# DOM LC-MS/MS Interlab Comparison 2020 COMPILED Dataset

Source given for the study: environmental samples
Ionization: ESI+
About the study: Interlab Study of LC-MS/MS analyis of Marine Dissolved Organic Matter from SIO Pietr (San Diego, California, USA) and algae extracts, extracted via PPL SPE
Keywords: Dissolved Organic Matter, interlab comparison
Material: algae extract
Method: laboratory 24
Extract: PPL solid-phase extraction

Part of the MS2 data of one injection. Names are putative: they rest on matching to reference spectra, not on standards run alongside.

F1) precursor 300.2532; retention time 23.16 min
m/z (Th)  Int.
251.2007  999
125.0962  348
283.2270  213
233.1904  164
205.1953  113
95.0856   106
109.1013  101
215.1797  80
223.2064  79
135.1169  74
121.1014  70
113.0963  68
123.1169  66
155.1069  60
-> Composition C17H34NO3+; not identified further.
Annotated peaks: 95.0856 C7H11+; 109.1013 C8H13+; 113.0963 C7H13O+; 123.1169 C9H15+; 125.0962 C8H13O+; 135.1169 C10H15+; 155.1069 C9H15O2+; 205.1953 C15H25+ (C2H9NO3 lost); 215.1797 C16H23+ (CH11NO3 lost); 223.2064 C15H27O+ (C2H7NO2 lost); 233.1904 C16H25O+ (CH9NO2 lost); 251.2007 C16H27O2+ (CH7NO lost); 283.2270 C17H31O3+ (NH3 lost)

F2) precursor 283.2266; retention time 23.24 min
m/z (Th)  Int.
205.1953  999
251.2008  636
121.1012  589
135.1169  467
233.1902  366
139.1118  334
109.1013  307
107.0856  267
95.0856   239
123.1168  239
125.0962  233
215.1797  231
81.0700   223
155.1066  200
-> Composition C17H31O3+; not identified further.
Annotated peaks: 81.0700 C6H9+; 95.0856 C7H11+; 107.0856 C8H11+; 109.1013 C8H13+; 123.1168 C9H15+; 125.0962 C8H13O+; 135.1169 C10H15+; 139.1118 C9H15O+; 155.1066 C9H15O2+; 205.1953 C15H25+ (C2H6O3 lost); 215.1797 C16H23+ (CH8O3 lost); 233.1902 C16H25O+ (CH6O2 lost); 251.2008 C16H27O2+ (CH4O lost)

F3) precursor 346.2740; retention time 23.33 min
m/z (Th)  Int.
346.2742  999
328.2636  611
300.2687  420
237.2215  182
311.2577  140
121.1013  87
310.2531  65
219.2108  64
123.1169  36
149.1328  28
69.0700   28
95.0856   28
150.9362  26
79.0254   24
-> Composition C22H36NO2+; not identified further.
Annotated peaks: 69.0700 C5H9+; 95.0856 C7H11+; 123.1169 C9H15+; 149.1328 C11H17+; 219.2108 C16H27+; 237.2215 C16H29O+; 300.2687 C21H34N+ (CH2O2 lost); 310.2531 C22H32N+ (2 H2O lost); 328.2636 C22H34NO+ (H2O lost); 346.2742 C22H36NO2+ precursor

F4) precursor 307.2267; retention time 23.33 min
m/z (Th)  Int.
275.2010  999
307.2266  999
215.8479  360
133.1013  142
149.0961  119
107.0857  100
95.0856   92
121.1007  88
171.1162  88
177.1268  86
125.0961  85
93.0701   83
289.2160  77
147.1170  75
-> Composition C19H31O3+; not identified further.
Annotated peaks: 93.0701 C7H9+; 95.0856 C7H11+; 107.0857 C8H11+; 125.0961 C8H13O+; 133.1013 C10H13+; 147.1170 C11H15+; 149.0961 C10H13O+; 177.1268 C12H17O+; 275.2010 C18H27O2+ (CH4O lost); 289.2160 C19H29O2+ (H2O lost); 307.2266 C19H31O3+ precursor

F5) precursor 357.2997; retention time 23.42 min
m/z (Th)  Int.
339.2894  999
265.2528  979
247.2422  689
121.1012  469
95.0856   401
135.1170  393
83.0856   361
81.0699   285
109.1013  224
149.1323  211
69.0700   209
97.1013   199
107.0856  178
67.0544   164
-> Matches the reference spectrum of MG 18:1: C21H40O4, ion [M+H]+. (monoacylglycerol).
Annotated peaks: 67.0544 C5H7+; 69.0700 C5H9+; 81.0699 C6H9+; 83.0856 C6H11+; 95.0856 C7H11+; 97.1013 C7H13+; 107.0856 C8H11+; 109.1013 C8H13+; 135.1170 C10H15+; 149.1323 C11H17+; 247.2422 C18H31+; 265.2528 C18H33O+ (C3H8O3 lost); 339.2894 C21H39O3+ (H2O lost)

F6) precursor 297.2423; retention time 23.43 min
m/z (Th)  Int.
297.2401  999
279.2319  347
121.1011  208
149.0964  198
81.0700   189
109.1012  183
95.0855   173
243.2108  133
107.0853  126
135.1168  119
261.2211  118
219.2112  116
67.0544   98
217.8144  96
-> Unknown.

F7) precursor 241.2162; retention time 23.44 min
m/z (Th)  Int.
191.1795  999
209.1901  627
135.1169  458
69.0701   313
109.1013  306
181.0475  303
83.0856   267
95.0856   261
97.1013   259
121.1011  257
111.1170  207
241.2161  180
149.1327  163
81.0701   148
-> Ion C15H29O2+, likely [M+H]+ of C15H28O2; structure open. Class: Fatty Acyls.
Annotated peaks: 69.0701 C5H9+; 81.0701 C6H9+; 83.0856 C6H11+; 95.0856 C7H11+; 97.1013 C7H13+; 109.1013 C8H13+; 111.1170 C8H15+; 191.1795 C14H23+ (CH6O2 lost); 209.1901 C14H25O+ (CH4O lost); 241.2161 C15H29O2+ precursor

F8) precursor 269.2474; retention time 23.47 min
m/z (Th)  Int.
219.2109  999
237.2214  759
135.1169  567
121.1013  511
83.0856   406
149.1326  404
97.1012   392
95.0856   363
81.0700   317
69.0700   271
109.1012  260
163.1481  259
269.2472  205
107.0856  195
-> Composition C17H33O2+; not identified further. Class: Fatty Acyls.
Annotated peaks: 69.0700 C5H9+; 81.0700 C6H9+; 83.0856 C6H11+; 95.0856 C7H11+; 97.1012 C7H13+; 107.0856 C8H11+; 109.1012 C8H13+; 135.1169 C10H15+; 219.2109 C16H27+ (CH6O2 lost); 237.2214 C16H29O+ (CH4O lost); 269.2472 C17H33O2+ precursor
Ranked candidates for C17H34O3 [M+H-H2O]+: 0.07 methyl 7-hydroxyhexadecanoate, CCCCCCCCCC(O)CCCCCC(=O)OC; 0.07 methyl 10-hydroxyhexadecanoate, CCCCCCC(O)CCCCCCCCC(=O)OC; 0.06 methyl 8-hydroxyhexadecanoate, CCCCCCCCC(O)CCCCCCC(=O)OC; 0.05 methyl 6-hydroxyhexadecanoate, CCCCCCCCCCC(O)CCCCC(=O)OC; 0.03 methyl 9-hydroxyhexadecanoate, CCCCCCCC(O)CCCCCCCC(=O)OC; 0.72 other
